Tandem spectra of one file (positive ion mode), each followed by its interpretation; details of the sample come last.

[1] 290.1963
{109.101, 84} C8H13+
{111.044, 215} C6H7O2+
{111.080, 41} C7H11O+
{121.101, 42} C9H13+
{135.117, 78} C10H15+
{145.101, 59} C11H13+
{153.127, 182} C10H17O+
{163.112, 337} C11H15O+
{173.096, 79} C12H13O+
{181.122, 427} C11H17O2+
{191.107, 555} C12H15O2+
{209.117, 385} C12H17O3+
{227.128, 1000} C12H19O4+
{241.143, 534}
Assignment: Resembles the [M+NH4]+ spectrum of 4-Oxododecanedioic acid (O=C(O)CCCCCCCC(=O)CCC(=O)O, m/z 262.1649); the precursor differs by +C2H4. 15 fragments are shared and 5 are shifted. That gives C14H24O5 ([M+NH4]+). The formula is firmer than the structure. Eluted at 9.1 min.

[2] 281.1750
{95.086, 363} C7H11+
{109.101, 556} C8H13+
{139.075, 482} C8H11O2+
{161.097, 377} C11H13O+
{161.133, 476} C12H17+
{165.091, 361} C10H13O2+
{175.112, 323} C12H15O+
{189.127, 524} C13H17O+
{203.144, 412} C14H19O+
{221.154, 1000} C14H21O2+
{231.138, 365} C15H19O2+
{235.169, 336} C15H23O2+
{249.149, 674} C15H21O3+
{263.164, 500} C16H23O3+
Assignment: Ion C16H25O4+, likely [M+H]+ of C16H24O4; structure open. Eluted at 9.0 min.

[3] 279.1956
{131.086, 44} C10H11+
{145.101, 208} C11H13+
{159.117, 196} C12H15+
{191.107, 138} C12H15O2+
{201.164, 218} C15H21+
{205.123, 82} C13H17O2+
{205.159, 148} C14H21O+
{219.139, 60} C14H19O2+
{219.174, 63} C15H23O+
{247.169, 1000} C16H23O2+
{261.149, 42}
{279.196, 129} C17H27O3+ (precursor)
Assignment: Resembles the [M+H]+ spectrum of Methyl jasmonate (CCC=CCC1C(=O)CCC1CC(=O)OC, m/z 225.1485); the precursor differs by +C4H6. 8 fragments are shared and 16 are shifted. Ion C17H27O3+, neutral C17H26O3. Treat the relationship as a lead only. Eluted at 9.1 min.

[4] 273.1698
{109.101, 165} C8H13+
{111.044, 445} C6H7O2+
{111.080, 114} C7H11O+
{135.117, 160} C10H15+
{145.101, 182} C11H13+
{153.128, 326} C10H17O+
{163.112, 595} C11H15O+
{173.096, 166} C12H13O+
{181.122, 654} C11H17O2+
{191.107, 807} C12H15O2+
{209.117, 446} C12H17O3+
{215.144, 132}
{227.128, 1000} C12H19O4+
{241.143, 144} C13H21O4+
Assignment: Ion C14H25O5+, likely [M+H]+ of C14H24O5; structure open. Eluted at 9.1 min.

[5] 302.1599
{99.080, 108} C6H11O+
{127.075, 184} C7H11O2+
{129.055, 314} C6H9O3+
{141.055, 140} C7H9O3+
{165.091, 154} C10H13O2+
{179.107, 169} C11H15O2+
{181.122, 155} C11H17O2+
{193.122, 142} C12H17O2+
{221.118, 109} C13H17O3+
{225.112, 177} C12H17O4+
{225.148, 98} C13H21O3+
{253.143, 116}
{267.123, 116} C14H19O5+
{285.133, 1000} C14H21O6+
Assignment: Ion C14H24NO6+, likely [M+NH4]+ of C14H20O6; structure open. Eluted at 8.9 min.

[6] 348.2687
{93.070, 43} C7H9+
{105.070, 47} C8H9+
{119.086, 51} C9H11+
{131.086, 47} C10H11+
{145.101, 67} C11H13+
{160.112, 39} C11H14N+
{162.128, 95} C11H16N+
{174.128, 67} C12H16N+
{183.117, 38} C14H15+
{200.143, 150} C14H18N+
{238.159, 68} C17H20N+
{240.175, 122} C17H22N+
{306.222, 75} C22H28N+
{348.269, 1000} C25H34N+ (precursor)
Assignment: Tentative composition C25H34N+. Eluted at 8.9 min.

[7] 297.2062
{145.101, 167} C11H13+
{159.117, 156} C12H15+
{191.107, 116}
{201.164, 194} C15H21+
{205.123, 77}
{205.159, 159} C14H21O+
{219.175, 142} C15H23O+
{247.169, 1000} C16H23O2+
{279.196, 199} C17H27O3+
Assignment: Ion formula C17H29O4+; adduct and structure open. Eluted at 9.1 min.

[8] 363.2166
{81.070, 75} C6H9+
{101.060, 109} C5H9O2+
{129.055, 517} C6H9O3+
{133.101, 78} C10H13+
{159.117, 111} C12H15+
{187.112, 85} C13H15O+
{215.107, 137} C14H15O2+
{229.123, 78} C15H17O2+
{271.169, 104} C18H23O2+
{275.128, 104} C16H19O4+
{313.180, 85} C20H25O3+
{331.191, 238} C20H27O4+
{345.206, 114} C21H29O4+
{363.217, 1000} C21H31O5+ (precursor)
Assignment: Ion C21H31O5+, likely [M+H]+ of C21H30O5; structure open. Eluted at 9.0 min.

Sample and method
Source given for the study: Ocean Environmental Samples
Mass spectrometer: Q Exactive
Study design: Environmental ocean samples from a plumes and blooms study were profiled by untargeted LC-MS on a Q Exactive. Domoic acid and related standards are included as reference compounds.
Sample: method: Q Exactive LC-MS
Dataset: 220420 PlumesBlooms EnvMetabOrbi
